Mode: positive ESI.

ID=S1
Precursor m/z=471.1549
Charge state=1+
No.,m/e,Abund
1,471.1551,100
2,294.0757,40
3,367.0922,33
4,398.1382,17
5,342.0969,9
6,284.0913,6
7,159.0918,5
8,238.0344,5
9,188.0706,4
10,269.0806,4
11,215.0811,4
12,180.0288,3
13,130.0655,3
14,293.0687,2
Ion C27H23N2O6+, likely [M+H]+ of C27H22N2O6; structure open. Class: Harmala alkaloids. Estimated probability 0.97. Eluted at 431 s.
Peak formulas, by exact mass: 471.1551: C27H23N2O6+ precursor | 398.1382: C25H20NO4+ (loss of C2H3NO2) | 367.0922: C19H15N2O6+ (loss of C8H8) | 342.0969: C18H16NO6+ (loss of C9H7N) | 294.0757: C17H12NO4+ (loss of C10H11NO2) | 284.0913: C16H14NO4+ (loss of C11H9NO2) | 269.0806: C16H13O4+ | 238.0344: C10H8NO6+ | 215.0811: C12H11N2O2+ | 188.0706: C11H10NO2+ | 180.0288: C8H6NO4+ | 159.0918: C10H11N2+ | 130.0655: C9H8N+

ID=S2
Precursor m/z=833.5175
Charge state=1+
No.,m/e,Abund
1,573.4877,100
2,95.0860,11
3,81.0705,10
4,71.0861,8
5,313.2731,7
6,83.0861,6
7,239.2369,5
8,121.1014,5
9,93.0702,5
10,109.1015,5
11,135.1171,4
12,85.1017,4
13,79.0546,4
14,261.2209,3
Ion C43H78O13P+, likely [M+H]+ of C43H77O13P; structure open. Estimated probability 0.98. Eluted at 431 s.
Peak formulas, by exact mass: 573.4877: C37H65O4+ | 313.2731: C19H37O3+ | 239.2369: C16H31O+ | 135.1171: C10H15+ | 121.1014: C9H13+ | 109.1015: C8H13+ | 95.0860: C7H11+ | 93.0702: C7H9+ | 83.0861: C6H11+ | 81.0705: C6H9+ | 71.0861: C5H11+

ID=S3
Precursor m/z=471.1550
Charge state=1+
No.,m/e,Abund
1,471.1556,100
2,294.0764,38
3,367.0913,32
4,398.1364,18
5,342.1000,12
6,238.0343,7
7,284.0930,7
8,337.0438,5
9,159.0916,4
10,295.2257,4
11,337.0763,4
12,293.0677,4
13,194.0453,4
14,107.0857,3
Ion C27H23N2O6+, likely [M+H]+ of C27H22N2O6; structure open. Class: Harmala alkaloids. Estimated probability 0.94. Eluted at 432 s.
Peak formulas, by exact mass: 471.1556: C27H23N2O6+ precursor | 367.0913: C19H15N2O6+ (loss of C8H8) | 342.1000: C21H14N2O3+• | 294.0764: C17H12NO4+ (loss of C10H11NO2) | 293.0677: C17H11NO4+• | 284.0930: C16H14NO4+ (loss of C11H9NO2) | 238.0343: C10H8NO6+ | 194.0453: C9H8NO4+ | 159.0916: C10H11N2+ | 107.0857: C8H11+

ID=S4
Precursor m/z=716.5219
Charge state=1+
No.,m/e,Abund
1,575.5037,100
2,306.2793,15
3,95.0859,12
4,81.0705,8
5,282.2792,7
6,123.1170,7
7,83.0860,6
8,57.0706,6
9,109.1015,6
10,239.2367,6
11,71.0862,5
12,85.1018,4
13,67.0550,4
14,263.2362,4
PE 34:2, C39H74NO8P, [M+H]+; phosphatidylethanolamine by its class-specific fragments. Sum composition; the individual chains are not resolved. Eluted at 435 s.
Peak formulas, by exact mass: 575.5037: C37H67O4+ (loss of C2H8NO4P) | 306.2793: C20H36NO+ | 282.2792: C18H36NO+ | 239.2367: C16H31O+ | 123.1170: C9H15+ | 109.1015: C8H13+ | 95.0859: C7H11+ | 85.1018: C6H13+ | 83.0860: C6H11+ | 81.0705: C6H9+ | 71.0862: C5H11+ | 67.0550: C5H7+ | 57.0706: C4H9+

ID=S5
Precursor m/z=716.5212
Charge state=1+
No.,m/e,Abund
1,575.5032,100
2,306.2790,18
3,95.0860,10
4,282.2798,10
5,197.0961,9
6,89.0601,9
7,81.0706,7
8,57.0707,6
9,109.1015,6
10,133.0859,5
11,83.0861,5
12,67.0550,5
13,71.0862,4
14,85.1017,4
PE 34:2, C39H74NO8P, [M+H]+; phosphatidylethanolamine by its class-specific fragments. Eluted at 438 s.
Peak formulas, by exact mass: 575.5032: C37H67O4+ (loss of C2H8NO4P) | 306.2790: C20H36NO+ | 282.2798: C18H36NO+ | 197.0961: C14H13O+ | 109.1015: C8H13+ | 95.0860: C7H11+ | 85.1017: C6H13+ | 83.0861: C6H11+ | 81.0706: C6H9+ | 71.0862: C5H11+ | 67.0550: C5H7+ | 57.0707: C4H9+

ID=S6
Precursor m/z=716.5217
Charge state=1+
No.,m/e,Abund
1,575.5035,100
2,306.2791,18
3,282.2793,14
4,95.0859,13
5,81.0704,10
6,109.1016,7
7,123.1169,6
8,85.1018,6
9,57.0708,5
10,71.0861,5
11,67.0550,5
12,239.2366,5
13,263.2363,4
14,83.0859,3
phosphatidylethanolamine; PE 34:2; C39H74NO8P; [M+H]+. Sum composition; the individual chains are not resolved. Eluted at 440 s.
Peak formulas, by exact mass: 575.5035: C37H67O4+ (loss of C2H8NO4P) | 306.2791: C20H36NO+ | 282.2793: C18H36NO+ | 263.2363: C18H31O+ | 239.2366: C16H31O+ | 123.1169: C9H15+ | 109.1016: C8H13+ | 95.0859: C7H11+ | 85.1018: C6H13+ | 81.0704: C6H9+ | 71.0861: C5H11+ | 67.0550: C5H7+ | 57.0708: C4H9+

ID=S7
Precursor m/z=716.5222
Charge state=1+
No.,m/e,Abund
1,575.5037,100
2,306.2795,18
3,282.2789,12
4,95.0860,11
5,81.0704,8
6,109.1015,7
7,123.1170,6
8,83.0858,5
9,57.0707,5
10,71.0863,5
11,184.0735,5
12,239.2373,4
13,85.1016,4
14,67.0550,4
Lipid: PE 34:2 (C39H74NO8P, [M+H]+). Eluted at 441 s.
Peak formulas, by exact mass: 575.5037: C37H67O4+ (loss of C2H8NO4P) | 306.2795: C20H36NO+ | 282.2789: C18H36NO+ | 239.2373: C16H31O+ | 123.1170: C9H15+ | 109.1015: C8H13+ | 95.0860: C7H11+ | 85.1016: C6H13+ | 83.0858: C6H11+ | 81.0704: C6H9+ | 71.0863: C5H11+ | 67.0550: C5H7+ | 57.0707: C4H9+

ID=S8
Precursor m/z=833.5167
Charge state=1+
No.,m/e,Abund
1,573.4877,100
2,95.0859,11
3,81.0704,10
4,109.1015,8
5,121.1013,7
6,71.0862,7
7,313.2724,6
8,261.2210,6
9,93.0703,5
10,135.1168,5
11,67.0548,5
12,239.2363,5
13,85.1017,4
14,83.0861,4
Ion C43H78O13P+, likely [M+H]+ of C43H77O13P; structure open. Class: Glycerophospholipids. Estimated probability 0.98. Eluted at 442 s.
Peak formulas, by exact mass: 573.4877: C37H65O4+ | 313.2724: C19H37O3+ | 261.2210: C18H29O+ | 239.2363: C16H31O+ | 135.1168: C10H15+ | 121.1013: C9H13+ | 109.1015: C8H13+ | 95.0859: C7H11+ | 93.0703: C7H9+ | 85.1017: C6H13+ | 83.0861: C6H11+ | 81.0704: C6H9+ | 71.0862: C5H11+ | 67.0548: C5H7+

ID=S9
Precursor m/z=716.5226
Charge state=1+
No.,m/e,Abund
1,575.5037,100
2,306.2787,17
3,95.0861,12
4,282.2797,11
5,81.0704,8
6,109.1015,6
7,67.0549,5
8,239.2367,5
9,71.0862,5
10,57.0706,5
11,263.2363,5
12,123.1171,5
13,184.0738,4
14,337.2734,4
PE 34:2, C39H74NO8P, [M+H]+; phosphatidylethanolamine by its class-specific fragments. Eluted at 442 s.
Peak formulas, by exact mass: 575.5037: C37H67O4+ (loss of C2H8NO4P) | 306.2787: C20H36NO+ | 282.2797: C18H36NO+ | 263.2363: C18H31O+ | 239.2367: C16H31O+ | 123.1171: C9H15+ | 109.1015: C8H13+ | 95.0861: C7H11+ | 81.0704: C6H9+ | 71.0862: C5H11+ | 67.0549: C5H7+ | 57.0706: C4H9+

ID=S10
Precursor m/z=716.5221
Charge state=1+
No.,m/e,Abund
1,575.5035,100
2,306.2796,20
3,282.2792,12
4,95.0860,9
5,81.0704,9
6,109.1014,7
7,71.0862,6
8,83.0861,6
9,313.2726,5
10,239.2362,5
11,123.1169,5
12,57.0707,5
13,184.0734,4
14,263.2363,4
Level 3: PE 34:2 | C39H74NO8P | [M+H]+. Eluted at 444 s.
Peak formulas, by exact mass: 575.5035: C37H67O4+ (loss of C2H8NO4P) | 313.2726: C19H37O3+ | 306.2796: C20H36NO+ | 282.2792: C18H36NO+ | 239.2362: C16H31O+ | 123.1169: C9H15+ | 109.1014: C8H13+ | 95.0860: C7H11+ | 83.0861: C6H11+ | 81.0704: C6H9+ | 71.0862: C5H11+ | 57.0707: C4H9+

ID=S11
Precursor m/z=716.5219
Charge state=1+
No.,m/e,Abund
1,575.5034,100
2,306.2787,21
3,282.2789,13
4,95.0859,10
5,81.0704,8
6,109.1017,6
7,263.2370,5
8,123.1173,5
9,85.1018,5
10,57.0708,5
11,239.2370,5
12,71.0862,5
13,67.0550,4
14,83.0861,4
PE 34:2, C39H74NO8P, [M+H]+; phosphatidylethanolamine by its class-specific fragments. Sum composition; the individual chains are not resolved. Eluted at 445 s.
Peak formulas, by exact mass: 575.5034: C37H67O4+ (loss of C2H8NO4P) | 306.2787: C20H36NO+ | 282.2789: C18H36NO+ | 263.2370: C18H31O+ | 239.2370: C16H31O+ | 123.1173: C9H15+ | 109.1017: C8H13+ | 95.0859: C7H11+ | 85.1018: C6H13+ | 83.0861: C6H11+ | 81.0704: C6H9+ | 71.0862: C5H11+ | 67.0550: C5H7+ | 57.0708: C4H9+

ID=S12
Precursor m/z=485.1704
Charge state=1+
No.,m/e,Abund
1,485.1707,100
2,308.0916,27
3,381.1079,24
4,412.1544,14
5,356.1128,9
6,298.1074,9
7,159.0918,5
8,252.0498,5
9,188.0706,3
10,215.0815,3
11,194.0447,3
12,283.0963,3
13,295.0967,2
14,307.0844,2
Ion C28H25N2O6+, likely [M+H]+ of C28H24N2O6; structure open. Estimated probability 0.99. Eluted at 447 s.
Peak formulas, by exact mass: 485.1707: C28H25N2O6+ precursor | 412.1544: C26H22NO4+ (loss of C2H3NO2) | 381.1079: C20H17N2O6+ (loss of C8H8) | 356.1128: C19H18NO6+ (loss of C9H7N) | 308.0916: C18H14NO4+ (loss of C10H11NO2) | 298.1074: C17H16NO4+ (loss of C11H9NO2) | 295.0967: C18H15O4+ (loss of C10H10N2O2) | 283.0963: C17H15O4+ | 252.0498: C11H10NO6+ | 215.0815: C12H11N2O2+ | 194.0447: C9H8NO4+ | 188.0706: C11H10NO2+ | 159.0918: C10H11N2+

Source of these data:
Organism or sample type: Indigofera suffruticosa
Instrument: Orbitrap Fusion
Setting: botanical garden, adult live plants
Dataset: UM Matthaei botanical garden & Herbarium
Tags: Plant peptides
Repository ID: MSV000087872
